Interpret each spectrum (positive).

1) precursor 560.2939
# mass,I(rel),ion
86.0967,8,C5H12N+
203.1026,14,C8H15N2O4+
217.1191,100,C9H17N2O4+
231.0987,28,
274.7156,4,
405.6910,4,
-> Likely formula C24H41N5O10 ([M+H]+, ion C24H42N5O10+). (p = 0.97). RT 174 s.
Possible structures for C24H41N5O10 [M+H]+ (probability): CCC(C)C(NC(=O)C(CCC(=O)O)NC(=O)C(N)C(C)O)C(=O)N1CCCC1C(=O)NC(C(=O)O)C(C)O (in silico) (0.12) | CC(C)CC(NC(=O)C(CCC(=O)O)NC(=O)C(N)C(C)O)C(=O)N1CCCC1C(=O)NC(C(=O)O)C(C)O (in silico) (0.07) | not listed (0.81)

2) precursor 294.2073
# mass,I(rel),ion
58.0650,12,C3H8N+
81.0697,3,
91.0542,100,C7H7+
95.0854,4,
97.0648,4,C6H9O+
111.0804,4,
123.0806,4,C8H11O+
136.1122,4,
139.0755,11,C8H11O2+
141.0911,8,C8H13O2+
157.0864,3,
186.1491,4,
202.1444,11,C10H20NO3+ loss of C7H8
294.2078,19,precursor
-> Tentative composition C17H28NO3+. (p = 0.78). RT 177 s.

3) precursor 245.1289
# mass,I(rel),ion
55.9345,17,
70.0651,22,C4H8N+
84.0807,70,C5H10N+
91.0542,49,C7H7+
98.0599,12,C5H8NO+
117.0573,43,C8H7N+•
120.0804,19,C8H10N+
129.1024,19,C6H13N2O+
130.0649,11,C9H8N+
130.0864,20,C6H12NO2+
132.0808,32,C9H10N+
203.0823,9,C11H11N2O2+ loss of C3H6
215.0825,9,
245.1297,100,precursor
-> Ion formula C14H17N2O2+; adduct and structure open. (p = 0.97). RT 184 s.

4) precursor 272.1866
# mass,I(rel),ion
57.0702,2,
58.0655,100,C3H8N+
67.0546,1,
81.0703,11,C6H9+
84.0813,5,C5H10N+
95.0860,1,
115.0397,5,C5H7O3+
123.1177,19,C9H15+
131.8269,1,
140.1444,4,
159.9895,1,
272.1885,4,precursor
-> Likely formula C14H25NO4 ([M+H]+, ion C14H26NO4+). (p = 0.98). RT 192 s.
Possible structures for C14H25NO4 [M+H]+ (probability): COC(=O)CCC(=O)OC1CC(C)(C)NC(C)(C)C1 (0.25) | CC1(C)CC(OC(=O)CCCC(=O)O)CC(C)(C)N1 (0.23) | CC(CC(=O)OC1CC(C)(C)NC(C)(C)C1)C(=O)O (0.04) | not listed (0.48)

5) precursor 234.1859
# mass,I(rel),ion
55.0541,1,
58.0649,5,C3H8N+
70.0648,3,
84.0805,6,C5H10N+
91.0539,100,C7H7+
99.0801,48,C6H11O+
112.1118,9,C7H14N+
130.1224,23,C7H16NO+
136.1119,4,
142.1225,7,C8H16NO+ loss of C7H8
162.0661,2,
234.1856,8,precursor
-> Ion formula C15H24NO+; adduct and structure open. (p = 0.99). RT 193 s.

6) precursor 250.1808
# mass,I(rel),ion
58.0652,14,C3H8N+
69.0699,1,
91.0542,100,C7H7+
114.9709,2,
132.0808,8,C9H10N+
158.1176,17,C8H16NO2+ loss of C7H8
250.1803,9,precursor
-> Likely formula C15H24NO2 ([M]+, ion C15H24NO2+). (p = 0.91). RT 193 s.
Possible structures for C15H24NO2 [M]+ (probability): C[N+](C)(CCCCCC(=O)O)Cc1ccccc1 (in silico) (0.23) | not listed (0.77)

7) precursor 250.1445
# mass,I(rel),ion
58.0652,13,C3H8N+
69.0699,1,
91.0543,100,C7H7+
114.9709,2,
132.0809,10,C9H10N+
158.1178,17,C8H16NO2+ loss of C6H4O
-> Ion formula C14H20NO3+; adduct and structure open. (p = 0.95). RT 194 s.

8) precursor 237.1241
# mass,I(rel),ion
55.9344,24,
58.0652,14,C3H8N+
91.0542,27,C7H7+
92.0576,20,
135.0923,5,C8H11N2+
144.1387,5,
149.1075,26,C9H13N2+ loss of C3H4O3
151.0867,54,C8H11N2O+ loss of C4H6O2
159.0918,11,C10H11N2+ loss of C2H6O3
169.9331,5,
177.1025,100,C10H13N2O+ loss of C2H4O2
194.1055,12,C10H14N2O2+•
219.1139,5,
237.1250,7,precursor
-> Ion formula C12H17N2O3+; adduct and structure open. (p = 0.96). RT 198 s.

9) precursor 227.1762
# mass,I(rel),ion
55.0542,12,C4H7+
57.0698,4,C4H9+
71.0759,4,
85.0759,70,C4H9N2+
100.1120,9,C6H14N+
121.0653,5,C8H9O+
209.1652,9,C12H21N2O+ loss of H2O
215.9778,4,
227.1762,100,precursor
-> Ion formula C12H23N2O2+; adduct and structure open. (p = 0.96). RT 200 s.

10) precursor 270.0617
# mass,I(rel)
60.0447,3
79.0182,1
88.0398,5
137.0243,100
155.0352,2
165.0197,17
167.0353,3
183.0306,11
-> No confident match or formula. RT 203 s.

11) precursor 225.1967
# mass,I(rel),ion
55.0542,7,C4H7+
61.0395,7,
69.0698,10,C5H9+
83.0855,3,
84.0807,100,C5H10N+
86.0964,98,C5H12N+
100.1122,11,C6H14N+
124.0761,3,
124.1122,18,C8H14N+
140.1071,7,C8H14NO+ loss of C5H11N
142.1233,5,C8H16NO+ loss of C5H9N
152.1072,59,C9H14NO+ loss of C4H11N
208.1708,12,
225.1970,10,precursor
-> Likely formula C13H24N2O ([M+H]+, ion C13H25N2O+). (p = 0.90). RT 204 s.

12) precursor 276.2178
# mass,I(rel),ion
70.0652,2,
72.0806,26,C4H10N+
84.0807,3,
91.0541,5,C7H7+
99.0439,6,C5H7O2+
109.1007,4,
126.1276,97,C8H16N+
141.0910,15,C8H13O2+
144.1384,3,
172.1334,100,C9H18NO2+
180.8883,4,
205.0501,5,
208.8844,4,
226.8947,7,
-> Tentative composition C14H30NO4+. (p = 0.88). RT 207 s.

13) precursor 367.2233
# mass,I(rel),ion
70.0650,15,C4H8N+
72.0807,19,C4H10N+
92.9873,5,
107.0488,18,C7H7O+
112.0755,6,C6H10NO+
114.0913,100,C6H12NO+
126.1278,9,C8H16N+
131.1180,22,C6H15N2O+
177.0918,16,C11H13O2+
185.1653,65,C10H21N2O+
289.1908,8,C17H25N2O2+ loss of C2H6O3
349.2147,7,
367.2251,6,precursor
-> Likely formula C19H30N2O5 ([M+H]+, ion C19H31N2O5+). (p = 0.76). RT 207 s.

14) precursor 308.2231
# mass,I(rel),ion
58.0652,25,C3H8N+
84.0808,1,
91.0543,100,C7H7+
95.0856,2,
137.0961,1,
166.0726,5,
170.1544,1,
198.1490,2,
200.1645,3,
216.1598,19,C11H22NO3+ loss of C7H8
308.2225,22,precursor
-> Tentative composition C18H30NO3+. (p = 0.61). RT 210 s.

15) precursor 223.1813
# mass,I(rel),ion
69.0697,7,C5H9+
81.0696,3,
82.0649,7,C5H8N+
84.0806,91,C5H10N+
86.0962,21,C5H12N+
91.0543,3,
93.0697,8,C7H9+
107.0728,5,
122.0963,18,C8H12N+
138.0913,14,C8H12NO+ loss of C5H11N
140.1067,5,C8H14NO+ loss of C5H9N
150.0913,100,C9H12NO+ loss of C4H11N
206.1543,14,C13H20NO+ loss of NH3
223.1807,5,precursor
-> Likely formula C13H22N2O ([M+H]+, ion C13H23N2O+). (p = 0.94). RT 211 s.

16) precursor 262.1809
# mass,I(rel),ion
58.0651,14,C3H8N+
72.0806,1,
84.0806,1,
91.0542,100,C7H7+
126.1273,2,
170.1180,11,C9H16NO2+ loss of C7H8
172.1335,2,
262.1813,8,precursor
-> Ion formula C16H24NO2+; adduct and structure open. (p = 0.99). RT 215 s.

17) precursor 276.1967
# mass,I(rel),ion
58.0650,9,C3H8N+
84.0808,3,
86.0963,2,
91.0542,100,C7H7+
95.0852,2,
123.0801,2,
140.1435,4,
180.8886,4,
184.1337,21,C10H18NO2+ loss of C7H8
186.1489,5,C10H20NO2+ loss of C7H6
205.0503,4,
208.8846,2,
226.8944,4,
276.1974,13,precursor
-> Ion formula C17H26NO2+; adduct and structure open. (p = 0.98). RT 216 s.

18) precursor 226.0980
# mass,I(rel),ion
55.0179,2,
57.0699,4,
79.0541,4,C6H7+
83.0603,100,C4H7N2+
91.0544,4,C7H7+
107.0490,4,
118.0651,5,C8H8N+
120.0558,5,C6H6N3+
127.0503,72,
134.0966,8,
144.0445,47,C9H6NO+ loss of C4H6N2
144.1384,3,
154.1823,2,
226.0982,8,precursor
-> Likely formula C13H11N3O ([M+H]+, ion C13H12N3O+). Likely class: Indoles and derivatives. (p = 0.96). RT 217 s.
Possible structures for C13H11N3O [M+H]+ (probability): 1H-indol-3-yl-(1-methylimidazol-2-yl)methanone, Cn1ccnc1C(=O)c1c[nH]c2ccccc12 (0.15) | Cc1c[nH]c(C(=O)c2c[nH]c3ccccc23)n1 (in silico) (0.03) | not listed (0.82)

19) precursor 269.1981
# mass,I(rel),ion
57.8989,4,
70.0651,7,C4H8N+
72.0806,6,C4H10N+
114.1025,6,C5H12N3+
122.0970,7,C8H12N+
133.0849,6,
139.0754,6,C8H11O2+
150.0916,75,C9H12NO+
191.1546,59,C12H19N2+ loss of CH6N2O2
192.1388,100,C12H18NO+ loss of CH7N3O
234.1609,31,C13H20N3O+ loss of H2O + NH3
251.1874,39,C13H23N4O+ loss of H2O
-> Ion C13H25N4O2+; neutral C13H24N4O2, RDBE 4; structure open. RT 219 s.

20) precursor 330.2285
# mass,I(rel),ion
64.0897,2,
67.0541,2,
76.0757,7,C3H10NO+
81.0698,11,C6H9+
84.0807,9,C5H10N+
115.0388,7,C5H7O3+
116.1070,100,C6H14NO+
123.1168,24,C9H15+
142.1225,6,C8H16NO+
223.0712,2,
243.8008,2,
330.2284,4,precursor
-> Likely formula C17H31NO5 ([M+H]+, ion C17H32NO5+). Likely class: Fatty Acyls. (p = 0.97). RT 220 s.
Possible structures for C17H31NO5 [M+H]+ (probability): COCCN1C(C)(C)CC(OC(=O)CCCC(=O)O)CC1(C)C (in silico) (0.09) | COCCN1C(C)(C)CC(OC(=O)CCC(=O)OC)CC1(C)C (in silico) (0.06) | not listed (0.85)

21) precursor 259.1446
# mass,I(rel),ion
70.0648,48,C4H8N+
72.0804,82,C4H10N+
91.0988,2,
101.0593,3,
115.0611,6,
142.1890,3,
146.9216,2,
190.0861,12,C11H12NO2+ loss of C4H7N
207.8759,5,
214.1228,3,
225.8857,7,
242.1171,8,C15H16NO2+ loss of NH3
259.1440,100,precursor
-> Ion formula C15H19N2O2+; adduct and structure open. (p = 0.98). RT 225 s.

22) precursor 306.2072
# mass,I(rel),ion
58.0649,19,C3H8N+
67.0542,1,
91.0539,100,C7H7+
99.0438,2,
101.0230,1,
109.1012,1,
111.0435,1,
125.0957,3,
135.0803,1,
136.1120,1,
153.0908,4,
171.1017,2,
214.1440,24,C11H20NO3+ loss of C7H8
306.2075,16,precursor
-> Level 4: C18H27NO3 | [M+H]+. RT 225 s.

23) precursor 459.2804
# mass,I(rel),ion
87.0442,9,C4H7O2+
89.0596,100,C4H9O2+ (piece *CCOCCO)
133.0859,46,C6H13O3+ (piece *CCOCCOCCO)
177.1127,13,C8H17O4+ (piece *CCOCCOCCOCCO)
279.0186,4,
-> C20H42O11, seen as [M+H]+; assigned to decaethylene glycol, OCCOCCOCCOCCOCCOCCOCCOCCOCCOCCO. (p = 0.92). RT 226 s.
Possible structures for C20H42O11 [M+H]+ (probability): decaethylene glycol, OCCOCCOCCOCCOCCOCCOCCOCCOCCOCCO (0.92) | not listed (0.08)

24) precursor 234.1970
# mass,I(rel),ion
72.0807,100,C4H10N+
133.0761,6,C8H9N2+
134.0842,13,C8H10N2+•
139.0869,5,
163.1233,91,C10H15N2+ loss of C4H9N
234.1976,23,precursor
-> Likely formula C14H23N3 ([M+H]+, ion C14H24N3+). (p = 0.92). RT 227 s.
Possible structures for C14H23N3 [M+H]+ (probability): 4-(4-phenylpiperazin-1-yl)butan-1-amine, NCCCCN1CCN(c2ccccc2)CC1 (0.09) | N-ethyl-3-(5,6,7,8-tetrahydroquinazolin-4-yl)butan-2-amine, CCNC(C)C(C)c1ncnc2c1CCCC2 (0.04) | not listed (0.87)

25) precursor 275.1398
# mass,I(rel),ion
72.0805,6,C4H10N+
74.0234,8,C2H4NO2+
96.0809,5,C6H10N+
98.0963,9,C6H12N+
130.0650,33,C9H8N+
130.0862,21,C6H12NO2+
132.0443,9,C8H6NO+
132.0806,5,C9H10N+
142.0862,10,C7H12NO2+
158.0601,100,C10H8NO+
160.0760,16,C10H10NO+
175.0870,11,C10H11N2O+
229.1341,33,C14H17N2O+ loss of CH2O2
275.1406,11,precursor
-> Likely formula C15H18N2O3 ([M+H]+, ion C15H19N2O3+). Likely class: Carboxylic acids and derivatives. (p = 0.84). RT 228 s.
Possible structures for C15H18N2O3 [M+H]+ (probability): CC(C)C1NC(C(=O)O)CC12C(=O)Nc1ccccc12 (in silico) (0.16) | not listed (0.84)

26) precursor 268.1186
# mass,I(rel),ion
67.0541,4,
94.0650,10,C6H8N+
95.0490,1,
104.0494,1,
122.0600,25,C7H8NO+
150.0551,100,C8H8NO2+
168.0659,3,
-> Ion formula C13H18NO5+; adduct and structure open. (p = 1.00). RT 230 s.

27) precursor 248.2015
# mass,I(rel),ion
58.0652,17,C3H8N+
91.0543,100,C7H7+
95.0857,2,
113.0963,4,C7H13O+
156.1386,21,C9H18NO+ loss of C7H8
248.2016,11,precursor
-> Likely formula C16H26NO ([M]+, ion C16H26NO+). (p = 0.86). RT 231 s.
Possible structures for C16H26NO [M]+ (probability): CC(=O)CCCCC[N+](C)(C)Cc1ccccc1 (in silico) (0.23) | not listed (0.77)

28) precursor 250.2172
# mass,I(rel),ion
58.0651,26,C3H8N+
91.0541,100,C7H7+
158.1540,18,C9H20NO+ loss of C7H8
166.1229,1,
250.2169,13,precursor
-> Likely formula C16H27NO ([M+H]+, ion C16H28NO+). Likely class: Benzene and substituted derivatives. (p = 0.90). RT 235 s.

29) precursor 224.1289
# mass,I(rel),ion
94.0652,22,C6H8N+
113.9636,12,
114.9480,14,
122.0602,29,C7H8NO+
123.0678,10,C7H9NO+•
124.0758,43,C7H10NO+
138.0551,100,C7H8NO2+ loss of C5H10O
140.0707,16,C7H10NO2+ loss of C5H8O
150.0551,95,C8H8NO2+ loss of C4H10O
152.0706,16,C8H10NO2+ loss of C4H8O
155.9750,19,
177.9569,7,
196.1337,25,C11H18NO2+ loss of CO
224.1290,74,precursor
-> Ion formula C12H18NO3+; adduct and structure open. Likely class: Pyridines and derivatives. (p = 0.99). RT 238 s.

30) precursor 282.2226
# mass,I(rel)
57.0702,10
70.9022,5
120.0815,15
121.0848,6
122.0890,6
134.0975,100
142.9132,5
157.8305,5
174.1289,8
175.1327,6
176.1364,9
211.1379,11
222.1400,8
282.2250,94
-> No annotation. RT 240 s.

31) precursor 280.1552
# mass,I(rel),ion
69.0699,11,
72.0807,4,
73.0649,3,
91.0542,3,C7H7+
103.0543,8,
105.0699,9,C8H9+
107.0492,3,
120.0808,75,C8H10N+
131.0493,4,
132.0809,6,
174.1279,100,C12H16N+
220.1335,63,C13H18NO2+ loss of C2H4O2
234.1494,17,C14H20NO2+ loss of CH2O2
280.1548,2,precursor
-> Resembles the [M+H]+ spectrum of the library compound (CC(Cc1ccccc1)NC(CC(=O)O)C(=O)O, m/z 252.1230); the precursor differs by +C2H4. Ion C15H22NO4+, neutral C15H21NO4. The formula is firmer than the structure. RT 240 s.

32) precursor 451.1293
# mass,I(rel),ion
76.0215,7,C2H6NS+
144.0446,100,C9H6NO+
162.0222,10,C5H8NO3S+
179.0491,18,
215.0473,2,
219.0600,4,
222.2623,2,
233.0596,5,
245.0592,2,
247.0542,7,C12H11N2O2S+
274.2424,2,
304.0758,4,
308.0923,9,C18H14NO4+
407.7612,2,
-> Likely formula C19H22N4O7S ([M+H]+, ion C19H23N4O7S+). (p = 0.98). RT 241 s.
Possible structures for C19H22N4O7S [M+H]+ (probability): NC(CCC(=O)NC(CSC(=O)c1c[nH]c2ccccc12)C(=O)NCC(=O)O)C(=O)O (in silico) (0.12) | O=C(O)CNC(=O)C(CS)NC(=O)CCC(NC(=O)c1c[nH]c2ccccc12)C(=O)O (in silico) (0.08) | not listed (0.80)

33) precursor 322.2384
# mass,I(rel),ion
84.0809,1,
91.0543,100,C7H7+
212.1655,2,
214.1807,2,
230.1763,22,
322.2398,24,precursor
-> Ion formula C19H32NO3+; adduct and structure open. (p = 1.00). RT 242 s.

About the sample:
Species: Escherichia coli
Instrument: Orbitrap ID-X
Preparation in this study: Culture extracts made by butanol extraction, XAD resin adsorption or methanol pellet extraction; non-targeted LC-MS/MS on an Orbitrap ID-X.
Sample: method: Orbitrap ID-X LC-MS/MS; genotype: empty vector control; extract: butanol
Data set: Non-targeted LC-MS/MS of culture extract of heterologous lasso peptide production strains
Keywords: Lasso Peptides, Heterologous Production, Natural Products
